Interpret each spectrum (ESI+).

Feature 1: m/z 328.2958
55.055, 2.0% / 71.086, 2.1% / 74.097, 6.3% <C4H12N+> / 83.086, 1.9% / 85.065, 3.2% / 88.113, 5.1% <C5H14N+> / 100.113, 5.2% <C6H14N+> / 110.060, 2.8% / 112.112, 2.2% / 114.128, 80.1% <C7H16N+> / 131.154, 3.8% <C7H19N2+> / 170.154, 32.7% <C10H20NO+> / 198.149, 31.3% <C11H20NO2+> / 218.062, 3.0% / 223.181, 3.0% / 241.191, 5.5% / 328.296, 100.0% <C18H38N3O2+ precursor>
Call: C18H38N3O2+; most likely C18H37N3O2 as [M+H]+. No structure assigned. Elutes at 3.4 min.
Structure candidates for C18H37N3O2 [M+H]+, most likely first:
CCCCCNC(=O)CCCCC(=O)NCCCCCCNC (in silico) (0.11)
none of these (0.89)

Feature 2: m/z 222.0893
69.071, 30.9% <C5H9+> / 72.045, 4.7% <C3H6NO+> / 84.045, 2.1% / 100.040, 51.7% <C4H6NO2+> / 101.024, 3.8% / 105.047, 3.2% / 112.040, 5.1% <C5H6NO2+> / 122.073, 6.9% <C5H13ClN+> / 176.084, 3.5% / 204.079, 100.0% <C9H15ClNO2+>
Call: C9H17ClNO3+; most likely C9H16ClNO3 as [M+H]+. No structure assigned. Class: Fatty Acyls. Elutes at 4.1 min.
Structure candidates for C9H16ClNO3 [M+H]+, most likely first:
O=C(O)CCC(=O)NCCCCCCl (in silico) (0.21)
none of these (0.79)

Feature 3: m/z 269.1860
55.055, 11.1% <C4H7+> / 60.045, 17.6% <C2H6NO+> / 72.045, 37.2% <C3H6NO+> / 83.086, 22.7% <C6H11+> / 93.070, 2.9% / 98.097, 8.0% <C6H12N+> / 100.076, 4.1% <C5H10NO+> / 100.113, 82.6% <C6H14N+> / 110.097, 31.1% <C7H12N+> / 111.044, 5.3% <C6H7O2+> / 125.097, 3.0% / 128.071, 6.5% <C6H10NO2+> / 142.123, 100.0% <C8H16NO+> / 182.154, 13.5% <C11H20NO+> / 210.149, 22.5% <C12H20NO2+> / 228.160, 6.2% <C12H22NO3+> / 241.191, 4.0% / 269.186, 6.1% <C14H25N2O3+ precursor>
Call: Best ion formula, uncertain: C14H25N2O3+. Elutes at 4.2 min.

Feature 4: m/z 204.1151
61.957, 2.8% / 69.071, 55.8% <C5H9+> / 80.925, 3.2% / 105.047, 11.9% <C5H10Cl+> / 133.101, 3.3% / 148.000, 3.1% / 158.072, 3.5% / 159.081, 3.3% / 160.087, 32.3% / 161.056, 2.9% / 168.139, 3.7% <C10H18NO+> / 176.108, 3.8% / 204.115, 100.0% <C10H19ClNO+ precursor>
Call: The ion is C10H19ClNO+. May be an in-source fragment. Elutes at 4.0 min.

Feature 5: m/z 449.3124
55.055, 9.2% <C4H7+> / 74.097, 24.5% <C4H12N+> / 81.070, 9.1% <C6H9+> / 83.086, 11.4% <C6H11+> / 98.097, 11.1% <C6H12N+> / 100.113, 32.2% <C6H14N+> / 153.066, 8.3% <C7H9N2O2+> / 178.123, 30.4% <C11H16NO+> / 183.117, 8.4% <C14H15+> / 196.133, 10.3% <C11H18NO2+> / 213.091, 8.4% <C14H13O2+> / 223.145, 24.7% <C12H19N2O2+> / 240.171, 35.5% <C12H22N3O2+> / 252.171, 9.5% <C13H22N3O2+> / 322.248, 45.6% / 349.223, 13.3% / 431.303, 63.1% <C24H39N4O3+> / 449.312, 100.0% <C24H41N4O4+ precursor>
Call: The ion is C24H41N4O4+. Elutes at 4.3 min.

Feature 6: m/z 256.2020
58.066, 10.1% <C3H8N+> / 98.097, 6.2% <C6H12N+> / 100.076, 3.8% / 100.112, 7.7% <C6H14N+> / 111.044, 4.7% <C6H7O2+> / 112.112, 100.0% <C7H14N+> / 114.092, 20.6% <C6H12NO+> / 128.071, 4.5% <C6H10NO2+> / 128.107, 8.1% <C7H14NO+> / 210.149, 5.7% <C12H20NO2+> / 221.164, 2.1% / 238.144, 5.0% / 239.175, 5.4% / 256.202, 9.2% <C13H26N3O2+ precursor>
Call: The ion is C13H26N3O2+. Elutes at 3.7 min.

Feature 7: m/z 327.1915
55.055, 7.6% <C4H7+> / 83.050, 2.7% / 83.086, 39.4% <C6H11+> / 100.040, 100.0% <C4H6NO2+> / 111.044, 4.7% <C6H7O2+> / 112.040, 2.7% / 182.118, 83.1% <C10H16NO2+> / 199.144, 29.0% <C10H19N2O2+> / 265.191, 4.2% / 281.186, 38.5% <C15H25N2O3+> / 309.181, 35.6%
Call: The ion is C16H27N2O5+. Elutes at 4.0 min.

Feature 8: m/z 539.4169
55.055, 4.3% <C4H7+> / 59.934, 3.5% / 74.097, 8.3% <C4H12N+> / 83.086, 3.0% <C6H11+> / 100.113, 39.4% <C6H14N+> / 111.045, 4.5% <C6H7O2+> / 128.071, 4.0% <C6H10NO2+> / 157.101, 3.0% <C12H13+> / 168.175, 27.4% <C11H22N+> / 182.154, 9.7% <C11H20NO+> / 185.201, 3.8% <C11H25N2+> / 209.165, 7.5% <C12H21N2O+> / 210.149, 30.2% <C12H20NO2+> / 218.095, 9.1% <C13H14O3+•> / 228.161, 3.8% <C12H22NO3+> / 303.339, 3.3% / 471.353, 3.7% / 539.417, 100.0% <C29H55N4O5+ precursor>
Call: The ion is C29H55N4O5+. Elutes at 3.8 min.

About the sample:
Source given for the study: environmental samples
Instrument: Q Exactive HF
Preparation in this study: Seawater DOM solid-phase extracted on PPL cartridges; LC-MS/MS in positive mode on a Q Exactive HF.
Material: seawater dissolved organic matter
Method: LC-MS/MS positive mode, Q Exactive HF
Extract: PPL solid-phase extraction
Setting: incubation experiment E2
Data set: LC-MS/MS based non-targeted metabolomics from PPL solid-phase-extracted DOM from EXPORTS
